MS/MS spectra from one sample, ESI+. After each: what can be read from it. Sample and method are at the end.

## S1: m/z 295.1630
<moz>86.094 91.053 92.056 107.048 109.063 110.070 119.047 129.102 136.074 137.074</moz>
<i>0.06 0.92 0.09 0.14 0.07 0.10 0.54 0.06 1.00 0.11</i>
<assignment>"" "C7H7+" "" "C7H7O+" "" "" "C8H7O+" "C6H13N2O+" "C8H10NO+" ""</assignment>
Call: [M+H]+ of C15H22N2O4: H-Tyr-Leu-OH, CC(C)CC(NC(=O)C(N)Cc1ccc(O)cc1)C(=O)O, or an isomer much like it. Class: Carboxylic acids and derivatives. Retention time: 3.0 min.
Structure candidates for C15H22N2O4 [M+H]+, most likely first: 38% H-Tyr-Leu-OH, CC(C)CC(NC(=O)C(N)Cc1ccc(O)cc1)C(=O)O | 9% H-Tyr-Ile-OH, CCC(C)C(NC(=O)C(N)Cc1ccc(O)cc1)C(=O)O | 53% other

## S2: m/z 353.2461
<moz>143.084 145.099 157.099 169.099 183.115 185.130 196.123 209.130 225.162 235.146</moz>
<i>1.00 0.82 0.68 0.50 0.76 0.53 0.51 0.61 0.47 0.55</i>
<assignment>"C11H11+" "C11H13+" "C12H13+" "C13H13+" "C14H15+" "C14H17+" "C15H16+•" "C16H17+" "C17H21+" "C18H19+"</assignment>
Call: Composition C24H33O2+; not identified further. Class: Steroids and steroid derivatives. Retention time: 5.1 min.

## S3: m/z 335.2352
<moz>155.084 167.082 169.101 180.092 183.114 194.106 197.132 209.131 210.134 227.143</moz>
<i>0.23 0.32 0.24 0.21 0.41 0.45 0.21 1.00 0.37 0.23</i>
<assignment>"C12H11+" "" "" "C14H12+•" "C14H15+" "C15H14+•" "" "C16H17+" "" ""</assignment>
Call: Composition C24H31O+; not identified further. Retention time: 5.1 min.

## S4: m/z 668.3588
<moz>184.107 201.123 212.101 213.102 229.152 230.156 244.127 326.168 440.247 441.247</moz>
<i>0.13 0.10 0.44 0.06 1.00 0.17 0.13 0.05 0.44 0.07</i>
<assignment>"C8H14N3O2+" "C9H17N2O3+" "C9H14N3O3+" "" "C11H21N2O3+" "" "" "" "" ""</assignment>
Call: C30H50N7O10+; most likely C30H49N7O10 as [M+H]+. No structure assigned. Class: Peptidomimetics. Retention time: 3.5 min.

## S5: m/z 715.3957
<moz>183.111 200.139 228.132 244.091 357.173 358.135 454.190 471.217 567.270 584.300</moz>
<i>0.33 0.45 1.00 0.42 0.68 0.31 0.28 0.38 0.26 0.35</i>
<assignment>"C9H15N2O2+" "" "C10H18N3O3+" "" "" "" "C19H28N5O8+" "" "" ""</assignment>
Call: C31H55N8O11+; most likely C31H54N8O11 as [M+H]+. No structure assigned. Retention time: 3.6 min.

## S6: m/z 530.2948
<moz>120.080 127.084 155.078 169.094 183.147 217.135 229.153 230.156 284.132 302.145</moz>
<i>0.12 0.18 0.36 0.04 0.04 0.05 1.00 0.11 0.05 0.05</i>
<assignment>"C8H10N+" "" "C5H9N5O+•" "" "" "" "C11H21N2O3+" "" "C11H18N5O4+" ""</assignment>
Call: C27H40N5O6+; most likely C27H39N5O6 as [M+H]+. No structure assigned. Class: Polypeptides. Retention time: 3.9 min.
Structure candidates for C27H39N5O6 [M+H]+, most likely first: 49% CCC(C)C(NC(=O)C1CCCN1C(=O)C(Cc1ccccc1)NC(=O)C1CCCN1C(=O)CN)C(=O)O | 21% CC(C)CC(NC(=O)C1CCCN1C(=O)C(Cc1ccccc1)NC(=O)C1CCCN1C(=O)CN)C(=O)O | 30% other

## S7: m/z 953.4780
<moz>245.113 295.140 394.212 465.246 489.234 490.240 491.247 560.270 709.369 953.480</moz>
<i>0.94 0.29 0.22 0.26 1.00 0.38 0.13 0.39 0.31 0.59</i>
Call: Unassigned. Retention time: 4.4 min.

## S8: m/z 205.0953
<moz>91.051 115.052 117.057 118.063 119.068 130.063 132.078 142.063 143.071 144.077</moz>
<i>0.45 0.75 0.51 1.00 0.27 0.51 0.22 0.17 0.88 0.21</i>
<assignment>"" "C9H7+" "C8H7N+•" "C8H8N+ (*c1c[nH]c2ccccc12)" "" "C9H8N+ indolylmethyl (quinolinium)" "" "C10H8N+" "C10H9N+•" ""</assignment>
Call: [M+H]+ of Tryptophan (C11H12N2O2); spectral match. NC(Cc1c[nH]c2ccccc12)C(=O)O. Retention time: 2.5 min.

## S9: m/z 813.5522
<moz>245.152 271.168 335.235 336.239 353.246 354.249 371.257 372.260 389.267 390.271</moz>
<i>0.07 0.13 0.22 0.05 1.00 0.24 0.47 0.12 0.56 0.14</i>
<assignment>"C16H21O2+" "C18H23O2+" "C24H31O+" "" "C24H33O2+" "" "C24H35O3+" "" "C24H37O4+" ""</assignment>
Call: Composition C48H77O10+; not identified further. Class: Steroids and steroid derivatives. Retention time: 5.1 min.

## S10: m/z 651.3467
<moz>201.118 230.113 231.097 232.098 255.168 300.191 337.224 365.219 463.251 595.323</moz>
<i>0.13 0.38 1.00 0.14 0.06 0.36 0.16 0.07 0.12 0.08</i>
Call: No annotation. Retention time: 4.3 min.

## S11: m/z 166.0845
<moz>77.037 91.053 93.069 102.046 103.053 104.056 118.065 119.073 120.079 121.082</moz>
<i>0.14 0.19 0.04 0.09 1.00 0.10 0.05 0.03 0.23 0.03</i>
<assignment>"C6H5+" "C7H7+" "C7H9+" "" "C8H7+" "" "C8H8N+" "" "C8H10N+" ""</assignment>
Call: Tentative: Phenylalanine (C9H11NO2, [M+H]+), NC(Cc1ccccc1)C(=O)O, or a close isomer. Belongs to Organic acids and derivatives > Carboxylic acids and derivatives. Retention time: 0.9 min.

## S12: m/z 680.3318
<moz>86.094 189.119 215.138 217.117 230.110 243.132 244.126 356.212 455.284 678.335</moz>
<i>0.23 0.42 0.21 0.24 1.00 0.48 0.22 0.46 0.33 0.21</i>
<assignment>"" "" "C10H19N2O3+" "" "" "" "C10H18N3O4+" "" "" ""</assignment>
Call: Formula C38H42FN7O4 ([M+H]+), rings plus double bonds: 21. No structure assigned. Retention time: 3.5 min.

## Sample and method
Organism: Mus musculus
MS platform: maXis
Preparation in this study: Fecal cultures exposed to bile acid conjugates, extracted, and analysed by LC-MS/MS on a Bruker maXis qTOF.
Study design: Fecal cultures were incubated with microbially conjugated bile acids (amino acid conjugates of Gly, Ile, Leu, Phe, Tyr) at three concentrations. Blanks, extraction blanks, no-sample wells and unexposed fecal samples serve as controls.
Method: LC-MS maXis
Treatment: Leu-conjugated bile acid
Material: fecal culture
Dose: 5 uM
Dataset: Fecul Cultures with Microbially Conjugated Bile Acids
